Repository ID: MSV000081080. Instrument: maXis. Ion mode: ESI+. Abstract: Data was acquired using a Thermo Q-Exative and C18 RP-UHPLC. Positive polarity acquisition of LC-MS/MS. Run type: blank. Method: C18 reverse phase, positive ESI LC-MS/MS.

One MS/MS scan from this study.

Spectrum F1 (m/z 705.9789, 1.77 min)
strong (>30%): 644.0090 705.9770 [C19H22FKNO20S2+ (precursor)]
medium (5-30%): 485.8476 572.7363 582.0126 602.0204 [C17H22FKNO17S+ (loss of C2O3S)] 622.0271 [C19H21KNO20+ (loss of HFS2)] 645.0198 685.9768 [C19H21KNO20S2+ (loss of HF)] 686.9724

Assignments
F1 (705.9789): Precursor ion composition C19H22FKNO20S2+; no structure assigned.
